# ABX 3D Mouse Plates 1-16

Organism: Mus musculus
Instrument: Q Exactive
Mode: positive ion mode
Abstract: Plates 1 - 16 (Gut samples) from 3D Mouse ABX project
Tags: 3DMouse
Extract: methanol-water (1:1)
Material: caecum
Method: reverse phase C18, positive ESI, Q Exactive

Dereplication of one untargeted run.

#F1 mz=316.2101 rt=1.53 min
62.0606 <30>
70.0656 <37>
72.0809 <51> C4H10N+
81.0706 <29>
84.0447 <35>
84.0811 <59> C5H10N+
86.0967 <338> C5H12N+
102.0916 <999> C5H12NO+
115.0390 <37>
123.1168 <222> C9H15+ loss of C7H15NO5
129.1021 <32>
130.0866 <30>
199.1809 <37>
238.2780 <24>
316.2118 <360> precursor
ID: Likely formula C16H29NO5 ([M+H]+, ion C16H30NO5+). Likely class: Fatty Acyls. Confidence 0.96.
Ranked candidates for C16H29NO5 [M+H]+: COC(=O)CCC(=O)OCCN1C(C)(C)CC(O)CC1(C)C, p=0.10 | CC1(C)CC(OC(=O)CCCC(=O)O)CC(C)(C)N1CCO (in silico), p=0.04 | COC(=O)CCC(=O)OC1CC(C)(C)N(CCO)C(C)(C)C1 (in silico), p=0.04 | none of these, p=0.82

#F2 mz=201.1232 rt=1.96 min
56.0499 <25>
56.9656 <21>
60.0449 <181> C2H6NO+ loss of C7H11NO2
68.9091 <27>
70.0657 <23>
72.0811 <191> C4H10N+ loss of C5H7NO3
74.0605 <119> C3H8NO+ loss of C6H9NO2
74.0967 <26>
84.0446 <25>
84.9599 <56>
86.0967 <999> C5H12N+ loss of C4H5NO3
87.0557 <175> C3H7N2O+ loss of C6H10O2
90.9938 <21>
101.0714 <150> C4H9N2O+ loss of C5H8O2
102.0549 <29>
110.0966 <28>
128.1072 <215> C7H14NO+ loss of C2H3NO2
138.0920 <40>
141.1026 <32>
155.1183 <25>
156.1021 <108> C8H14NO2+ loss of CH3NO
173.1289 <578> C8H17N2O2+ loss of CO
ID: Likely formula C9H16N2O3 ([M+H]+, ion C9H17N2O3+). Likely class: Carboxylic acids and derivatives. Confidence 0.87.
Ranked candidates for C9H16N2O3 [M+H]+: Cyclo-(Ile-Ser), CCC(C)C1NC(=O)C(CO)NC1=O, p=0.29 | CC(C)CC1N=C(O)C(CO)N=C1O, p=0.19 | none of these, p=0.52

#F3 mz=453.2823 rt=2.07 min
60.0449 <39>
70.0656 <158> C4H8N+
72.0812 <457> C4H10N+
83.0606 <22>
84.0448 <68> C4H6NO+
84.0813 <79> C5H10N+
86.0967 <305> C5H12N+
87.0556 <30>
102.0552 <22>
110.0714 <959> C5H8N3+
120.0809 <297> C8H10N+
129.1024 <75> C6H13N2O+
136.0760 <74> C8H10NO+
136.0874 <142> C7H10N3+
138.0666 <70> C6H8N3O+
157.1342 <116> C8H17N2O+
162.0923 <29>
164.0827 <104> C8H10N3O+
166.0613 <34>
177.1031 <84> C10H13N2O+
181.1088 <476> C8H13N4O+
185.1288 <34>
192.0772 <35>
201.1239 <66> C9H17N2O3+
205.0978 <26>
207.1133 <432> C11H15N2O2+
208.1175 <24>
209.1038 <999> C9H13N4O2+
210.1068 <27>
219.1345 <83> C9H19N2O4+
235.1080 <271> C12H15N2O3+
276.1823 <25>
304.1772 <245> C15H22N5O2+ loss of C6H15NO3
322.1870 <142> C15H24N5O3+ loss of C6H13NO2
435.2741 <37>
453.2833 <104> precursor
ID: Likely formula C21H36N6O5 ([M+H]+, ion C21H37N6O5+). Likely class: Polypeptides. Confidence 0.91.

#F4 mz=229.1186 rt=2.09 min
70.0654 <163> C4H8N+ loss of C6H9NO4
72.0813 <78> C4H10N+ loss of C6H7NO4
86.0967 <999> C5H12N+ loss of C5H5NO4
87.0997 <24>
88.0395 <88> C3H6NO2+ loss of C7H11NO2
138.0913 <45> C8H12NO+ loss of C2H5NO3
141.1025 <76> C7H13N2O+ loss of C3H4O3
156.1025 <81> C8H14NO2+ loss of C2H3NO2
183.0925 <77>
183.1127 <106> C9H15N2O2+ loss of CH2O2
201.1235 <251> C9H17N2O3+ loss of CO
220.0294 <61>
ID: Ion formula C10H17N2O4+; adduct and structure open. Likely class: Carboxylic acids and derivatives. Confidence 1.00.

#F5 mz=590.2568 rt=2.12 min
60.0450 <84> C2H6NO+
70.0656 <76> C4H8N+
72.0812 <32>
84.0446 <24>
84.0810 <33>
86.0966 <125> C5H12N+
102.0552 <25>
110.0715 <999> C5H8N3+
129.1026 <39>
130.0867 <21>
131.0816 <26>
156.0777 <21>
181.0613 <65> C8H9N2O3+
199.0716 <100> C8H11N2O4+
215.1394 <21>
217.0827 <22>
270.1089 <30>
285.1355 <37>
303.1463 <104> C15H19N4O3+
397.1844 <29>
425.1800 <23>
590.2634 <37> precursor
ID: Ion formula C26H36N7O9+; adduct and structure open. Likely class: Polypeptides. Confidence 0.97.

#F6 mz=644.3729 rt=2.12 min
70.0656 <563> C4H8N+
84.0816 <71> C5H10N+
86.0966 <999> C5H12N+
110.0715 <279> C5H8N3+
112.0872 <95> C5H10N3+
112.9541 <73>
136.0755 <80> C8H10NO+
157.1334 <77> C8H17N2O+
158.0927 <292> C6H12N3O2+
175.1192 <348> C6H15N4O2+
223.1568 <87>
229.1200 <107> C11H13N6+
232.1418 <69>
286.1538 <90>
416.2635 <329>
644.3746 <466> precursor
ID: Likely formula C27H49N9O9 ([M+H]+, ion C27H50N9O9+). Confidence 0.95.

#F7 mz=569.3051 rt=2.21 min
60.0562 <60>
70.0656 <999> C4H8N+
72.0814 <24>
84.0448 <27>
86.0966 <39>
98.0603 <41> C5H8NO+
102.0551 <30>
110.0714 <44> C5H8N3+
112.0870 <65> C5H10N3+
116.0708 <86> C5H10NO2+
126.0552 <45> C6H8NO2+
130.0976 <26>
141.1025 <450> C7H13N2O+
158.0932 <52> C6H12N3O2+
169.0973 <222> C8H13N2O2+
175.1193 <453> C6H15N4O2+
195.1134 <28>
199.1076 <54> C9H15N2O3+
227.1028 <87> C10H15N2O4+
244.1293 <31>
248.1402 <48> C13H18N3O2+
269.1252 <28>
341.1841 <43>
384.1896 <50>
401.2141 <28>
481.2397 <34>
551.2964 <32>
569.3056 <630> precursor
ID: Likely formula C24H40N8O8 ([M+H]+, ion C24H41N8O8+). Likely class: Polypeptides. Confidence 0.94.
Ranked candidates for C24H40N8O8 [M+H]+: CC(N)C(=O)N1CCCC1C(=O)N1CCCC1C(=O)NC(CCC(=O)O)C(=O)NC(CCCNC(=N)N)C(=O)O (in silico), p=0.17 | none of these, p=0.83

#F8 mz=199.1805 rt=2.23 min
69.0703 <43> C5H9+ loss of C6H14N2O
72.0812 <124> C4H10N+ loss of C7H13NO
74.0968 <198> C4H12N+ loss of C7H11NO
86.0967 <999> C5H12N+ loss of C6H11NO
100.0760 <73> C5H10NO+ loss of C6H13N
181.0768 <32>
199.1808 <67> precursor
ID: Ion formula C11H23N2O+; adduct and structure open. Confidence 0.94.

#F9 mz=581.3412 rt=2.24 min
62.0100 <23>
70.0655 <181> C4H8N+
72.0811 <55> C4H10N+
74.0605 <33>
84.0446 <32>
84.0813 <43> C5H10N+
86.0966 <480> C5H12N+
90.0550 <40> C3H8NO2+
101.0712 <51> C4H9N2O+
107.0461 <28>
110.0714 <999> C5H8N3+
111.0748 <42>
120.0813 <34>
129.1022 <103> C6H13N2O+
131.1180 <44> C6H15N2O+
136.0756 <58> C8H10NO+
138.0668 <51> C6H8N3O+
178.1341 <260> C10H16N3+
196.1444 <40> C10H18N3O+
197.1288 <50> C10H17N2O2+
206.1302 <37>
214.1548 <46> C10H20N3O2+
223.1559 <497> C11H19N4O+
225.1239 <36>
242.1504 <114> C11H20N3O3+
251.1506 <546> C12H19N4O2+
343.7669 <30>
344.1746 <107> C19H24N2O4+•
361.1986 <310>
427.7643 <32>
530.6022 <33>
581.3454 <62> precursor
ID: Likely formula C26H44N8O7 ([M+H]+, ion C26H45N8O7+). Likely class: Polypeptides. Confidence 0.93.
Ranked candidates for C26H44N8O7 [M+H]+: CC(C)CC(NC(=O)C(N)Cc1cnc[nH]1)C(=O)NC(CCC(N)=O)C(=O)NC(CC(C)C)C(=O)NC(C)C(=O)O (in silico), p=0.08 | CC(C)CC(N)C(=O)NC(Cc1cnc[nH]1)C(=O)NC(CCC(N)=O)C(=O)NC(CC(C)C)C(=O)NC(C)C(=O)O (in silico), p=0.04 | none of these, p=0.88

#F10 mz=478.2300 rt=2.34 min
56.0501 <66> C3H6N+
60.0449 <66> C2H6NO+
70.0656 <602> C4H8N+
72.0812 <404> C4H10N+
74.0603 <56> C3H8NO+
84.0447 <280> C4H6NO+
84.0810 <246> C5H10N+
86.0966 <999> C5H12N+
87.0556 <112> C3H7N2O+
87.1001 <59>
101.0713 <365> C4H9N2O+
102.0551 <126> C4H8NO2+
104.0534 <125>
110.0715 <453> C5H8N3+
116.0708 <42> C5H10NO2+
120.0810 <364> C8H10N+
129.0665 <42> C5H9N2O2+
129.1027 <193> C6H13N2O+
130.0866 <68> C6H12NO2+
136.0759 <137> C8H10NO+
147.1133 <43> C6H15N2O2+
150.0587 <63>
157.1333 <101> C8H17N2O+
167.0818 <45> C8H11N2O2+
173.1286 <300> C8H17N2O2+
175.1197 <49> C6H15N4O2+
185.1653 <136> C10H21N2O+
187.1447 <41> C9H19N2O2+
201.1231 <99> C9H17N2O3+
212.1041 <37>
213.0876 <38>
244.1660 <41> C11H22N3O3+
260.1068 <170> C18H14NO+
261.0901 <65>
278.1167 <52>
459.2437 <37>
ID: Ion formula C22H32N5O7+; adduct and structure open. Another ion of the same compound would help confirm this. Confidence 0.93.

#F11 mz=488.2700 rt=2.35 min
70.0656 <371> C4H8N+
72.0811 <381> C4H10N+
74.0604 <33>
84.0446 <129> C4H6NO+
84.0810 <196> C5H10N+
86.0966 <999> C5H12N+
87.0556 <31>
87.1000 <29>
88.0394 <54> C3H6NO2+
101.0712 <75> C4H9N2O+
102.0551 <84> C4H8NO2+
104.0533 <32>
110.0713 <124> C5H8N3+
116.0711 <69> C5H10NO2+
120.0809 <134> C8H10N+
129.0659 <57> C5H9N2O2+
129.1026 <239> C6H13N2O+
130.0866 <79> C6H12NO2+
136.0758 <60> C8H10NO+
143.1180 <35>
147.1130 <109> C6H15N2O2+
169.1342 <57> C9H17N2O+
171.1132 <31>
173.1291 <85> C8H17N2O2+
175.1199 <31>
197.1293 <55> C10H17N2O2+
199.1814 <63> C11H23N2O+
200.1398 <92> C9H18N3O2+
201.1237 <89> C9H17N2O3+
203.1030 <58> C8H15N2O4+
215.1395 <58> C10H19N2O3+
227.1767 <31>
228.1350 <72> C10H18N3O3+
242.0758 <30>
243.1335 <57> C11H19N2O4+
244.1666 <96> C11H22N3O3+
ID: Ion formula C21H38N5O8+; adduct and structure open. Confidence 0.97.

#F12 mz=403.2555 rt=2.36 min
70.0656 <66> C4H8N+
72.0812 <62> C4H10N+
75.0556 <43> C2H7N2O+
84.0445 <24>
84.0809 <40>
86.0967 <999> C5H12N+
87.1001 <30>
110.0715 <28>
120.0660 <34>
120.0810 <58> C8H10N+
129.1025 <35>
136.0759 <35>
143.1182 <315> C7H15N2O+
171.1132 <143> C8H15N2O2+
173.1287 <95> C8H17N2O2+
187.1076 <30>
201.1234 <43> C9H17N2O3+
203.1396 <46> C9H19N2O3+
215.1396 <98> C10H19N2O3+ loss of C8H16N2O3
233.1499 <123> C10H21N2O4+ loss of C8H14N2O2
284.1965 <23>
385.2491 <24>
ID: Likely formula C18H34N4O6 ([M+H]+, ion C18H35N4O6+). Likely class: Polypeptides. Confidence 0.97.

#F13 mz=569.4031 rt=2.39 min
70.0655 <444> C4H8N+
72.0812 <210> C4H10N+
84.0447 <32>
84.0810 <250> C5H10N+
86.0966 <479> C5H12N+
101.1076 <55> C5H13N2+
110.0715 <109> C5H8N3+
129.1024 <291> C6H13N2O+
130.0865 <135> C6H12NO2+
147.1131 <277> C6H15N2O2+
183.1494 <43> C10H19N2O+
185.1653 <470> C10H21N2O+
209.1286 <37>
213.1601 <411> C11H21N2O2+
226.1552 <181> C11H20N3O2+
244.1659 <999> C11H22N3O3+
245.1693 <35>
357.2505 <108> C17H33N4O4+
569.4029 <260> precursor
ID: Likely formula C28H52N6O6 ([M+H]+, ion C28H53N6O6+). Confidence 0.99.

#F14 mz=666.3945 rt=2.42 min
70.0656 <145> C4H8N+
72.0812 <169> C4H10N+
84.0448 <44> C4H6NO+
84.0811 <32>
86.0967 <339> C5H12N+
101.0713 <27>
104.0533 <23>
110.0714 <999> C5H8N3+
120.0809 <68> C8H10N+
129.1023 <43> C6H13N2O+
130.0505 <101> C5H8NO3+
136.0760 <69> C8H10NO+
138.0664 <123> C6H8N3O+
147.0766 <326> C5H11N2O3+
155.0816 <23>
164.1186 <355> C9H14N3+
171.1129 <31>
192.1132 <39>
209.1402 <992> C10H17N4O+
210.1437 <34>
237.1353 <535> C11H17N4O2+
260.1608 <74> C11H22N3O4+
270.1816 <31>
305.1969 <26>
332.2081 <328>
350.2181 <95>
407.2427 <68>
430.2667 <71>
520.3251 <42>
666.3916 <107> precursor
ID: Likely formula C30H51N9O8 ([M+H]+, ion C30H52N9O8+). Confidence 0.95.

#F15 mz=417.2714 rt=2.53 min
56.0500 <23>
60.0448 <23>
70.0656 <136> C4H8N+
72.0812 <142> C4H10N+
74.0604 <58> C3H8NO+
84.0446 <56> C4H6NO+
84.0810 <59> C5H10N+
86.0967 <999> C5H12N+
87.1001 <39>
101.0711 <35>
102.0550 <37>
110.0713 <78> C5H8N3+
120.0808 <30>
127.0868 <31>
129.1022 <73> C6H13N2O+
132.1022 <183> C6H14NO2+
136.0759 <24>
142.1230 <127> C8H16NO+
143.1179 <62> C7H15N2O+
145.0973 <160> C6H13N2O2+
152.1075 <33>
155.0817 <47> C7H11N2O2+
157.1335 <45> C8H17N2O+
159.1131 <74> C7H15N2O2+
169.1337 <26>
171.1134 <36>
173.0925 <164> C7H13N2O3+
173.1285 <35>
175.1194 <43> C6H15N4O2+
183.1129 <22>
187.1445 <282> C9H19N2O2+
197.1288 <256> C10H17N2O2+
203.1395 <242> C9H19N2O3+
215.1396 <211> C10H19N2O3+
268.1661 <105> C13H22N3O3+ loss of C6H15NO3
304.1861 <34>
ID: Likely formula C19H36N4O6 ([M+H]+, ion C19H37N4O6+). Likely class: Polypeptides. Confidence 0.98.

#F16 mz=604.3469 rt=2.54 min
70.0656 <999> C4H8N+
72.0812 <221> C4H10N+
74.0604 <31>
83.0606 <26>
84.0447 <61> C4H6NO+
84.0811 <222> C5H10N+
86.0967 <515> C5H12N+
87.0554 <34>
101.0713 <30>
102.0554 <61> C4H8NO2+
110.0716 <108> C5H8N3+
120.0812 <287> C8H10N+
129.1023 <305> C6H13N2O+
130.0654 <23>
130.0866 <178> C6H12NO2+
136.0760 <33>
143.1184 <70> C7H15N2O+
147.1132 <233> C6H15N2O2+
169.1339 <657> C9H17N2O+
171.1132 <66> C8H15N2O2+
175.0873 <33>
187.1443 <67> C9H19N2O2+
197.1288 <370> C10H17N2O2+
201.1241 <23>
214.1191 <55> C9H16N3O3+
215.1396 <34>
217.0978 <67> C12H13N2O2+
234.1240 <175> C12H16N3O2+
262.1190 <56> C13H16N3O3+
294.1810 <143> C15H24N3O3+
311.1719 <268> C14H23N4O4+
391.1996 <85>
408.2275 <146>
430.2461 <62> C22H32N5O4+ loss of C7H14N2O3
458.2393 <30>
604.3478 <266> precursor
ID: Likely formula C29H45N7O7 ([M+H]+, ion C29H46N7O7+). Likely class: Polypeptides. Confidence 0.93.
Ranked candidates for C29H45N7O7 [M+H]+: CC(C)C(NC(=O)C1CCCN1)C(=O)NC(CC(N)=O)C(=O)NC(Cc1ccccc1)C(=O)NC(CCCCN)C(=O)O (in silico), p=0.19 | none of these, p=0.81

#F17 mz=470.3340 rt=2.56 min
70.0656 <459> C4H8N+
72.0812 <46> C4H10N+
84.0447 <25>
84.0811 <224> C5H10N+
86.0967 <488> C5H12N+
101.1076 <72> C5H13N2+
110.0714 <69> C5H8N3+
116.0708 <25>
120.0810 <36>
129.1024 <312> C6H13N2O+
130.0866 <96> C6H12NO2+
136.0760 <37>
147.1131 <246> C6H15N2O2+
199.1808 <147> C11H23N2O+
209.1292 <33>
226.1555 <198> C11H20N3O2+
227.1403 <25>
227.1763 <30>
244.1660 <999> C11H22N3O3+
245.1692 <54>
470.3346 <241> precursor
ID: Ion formula C23H44N5O5+; adduct and structure open. Likely class: Polypeptides. Confidence 1.00.

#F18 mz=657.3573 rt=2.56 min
70.0656 <999> C4H8N+
72.0812 <122> C4H10N+
84.0446 <23>
84.0811 <240> C5H10N+
86.0967 <267> C5H12N+
87.0557 <56> C3H7N2O+
101.0712 <26>
102.0551 <62> C4H8NO2+
110.0715 <146> C5H8N3+
129.1026 <232> C6H13N2O+
130.0866 <90> C6H12NO2+
136.0758 <30>
141.1020 <21>
147.1132 <123> C6H15N2O2+
167.0816 <23>
183.1131 <26>
186.1235 <65> C8H16N3O2+
187.1086 <23>
197.1284 <24>
199.1082 <417> C9H15N2O3+
204.1347 <227> C8H18N3O3+
211.1086 <23>
215.1405 <28>
225.1236 <21>
227.1032 <461> C10H15N2O4+
283.1408 <45>
301.1501 <96>
318.1777 <176> C12H24N5O5+
340.1876 <75>
414.2364 <24>
431.2619 <89>
657.3572 <153> precursor
ID: Likely formula C28H48N8O10 ([M+H]+, ion C28H49N8O10+). Confidence 0.99.
Ranked candidates for C28H48N8O10 [M+H]+: CCC(C)C(NC(=O)C(CCC(=O)O)NC(=O)C1CCCN1)C(=O)NC(CC(N)=O)C(=O)NCC(=O)NC(CCCCN)C(=O)O (in silico), p=0.05 | CC(C)CC(NC(=O)C(CCC(=O)O)NC(=O)C1CCCN1)C(=O)NC(CC(N)=O)C(=O)NCC(=O)NC(CCCCN)C(=O)O (in silico), p=0.05 | none of these, p=0.90
